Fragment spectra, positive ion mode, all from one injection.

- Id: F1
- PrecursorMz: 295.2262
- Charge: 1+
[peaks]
81.0701 12.1 C6H9+
93.0703 10.3 C7H9+
95.0858 13.5 C7H11+
97.1015 13.1 C7H13+
99.0807 23.5 C6H11O+
107.0861 12.7 C8H11+
109.1015 13.8 C8H13+
125.0961 24.5
135.1166 14.4 C10H15+
151.1119 24.8 C10H15O+
161.1324 13.2 C12H17+
163.1120 12.6 C11H15O+
179.1432 14.5 C12H19O+
189.1119 29.0
259.1696 13.1
259.2042 13.8
277.2157 100.0 C18H29O2+
295.2262 64.2 C18H31O3+ (precursor)
Interpretation: Level 3: C18H30O3 | [M+H]+ | FA 18:3;O or isomer. Only the carbons, unsaturation and extra oxygens of the chain are known. Belongs to fatty acid. Elutes at 4.7 min.

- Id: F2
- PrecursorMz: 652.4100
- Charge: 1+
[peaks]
79.0547 4.2
81.0340 7.6
83.0497 6.1
87.0445 15.4 C4H7O2+
89.0602 100.0 C4H9O2+
131.0703 7.4 C6H11O3+
133.0859 97.9
175.0968 5.8 C8H15O4+
177.1120 41.2 C8H17O4+
221.1374 9.2
309.1907 4.0
591.3575 4.1
635.3842 56.8
652.4113 42.3 C28H62NO15+ (precursor)
Interpretation: Tentative: HO-PEG14-OH (C28H58O15, [M+NH4]+), OCCOCCOCCOCCOCCOCCOCCOCCOCCOCCOCCOCCOCCOCCO, or a close isomer. Elutes at 3.7 min.

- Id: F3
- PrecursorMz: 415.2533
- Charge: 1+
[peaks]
86.0970 7.8
87.0448 6.3 C4H7O2+
89.0602 100.0 C4H9O2+
126.0918 4.1
133.0859 93.0
177.1121 33.4 C8H17O4+
221.1377 9.1 C10H21O5+
371.2271 4.3 C16H35O9+
415.2536 23.3 C18H39O10+ (precursor)
Interpretation: Tentative: Nonaethylene glycol (C18H38O10, [M+H]+), OCCOCCOCCOCCOCCOCCOCCOCCOCCO, or a close isomer. Elutes at 4.2 min.

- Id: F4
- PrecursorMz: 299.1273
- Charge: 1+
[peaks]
107.0494 53.2 C7H7O+ from *Cc1cccc(O)c1
133.0648 100.0 C9H9O+
133.1012 5.4
145.0646 9.1 C10H9O+
149.0601 10.0 C9H9O2+
161.1326 8.9
235.1115 5.6 C17H15O+
245.0961 6.2 C18H13O+
253.1952 14.8
263.1064 37.2 C18H15O2+
281.1168 40.8 C18H17O3+
Interpretation: [M+H]+, C18H18O4, O=C1OCC(Cc2cccc(O)c2)C1Cc1cccc(O)c1, Enterolactone [level 2]. Compound class: Lignans, neolignans and related compounds / Furanoid lignans. Elutes at 4.7 min.

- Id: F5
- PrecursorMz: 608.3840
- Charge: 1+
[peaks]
81.0340 4.2
87.0446 17.4 C4H7O2+
89.0602 99.0 C4H9O2+
131.0703 7.9
133.0859 100.0
175.0966 5.0
177.1120 38.5 C8H17O4+
221.1378 8.6 C10H21O5+
283.1749 5.3
591.3579 60.5
608.3868 34.6 C26H58NO14+ (precursor)
Interpretation: [M+NH4]+ of C26H54O14. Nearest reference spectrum HO-PEG13-OH, OCCOCCOCCOCCOCCOCCOCCOCCOCCOCCOCCOCCOCCO; the fit is partial, so an isomer is as likely. Elutes at 3.8 min.

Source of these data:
Species: Homo sapiens
Mass spectrometer: Q Exactive
Method: Q Exactive
Material: feces
Study: AMG SeedGrant
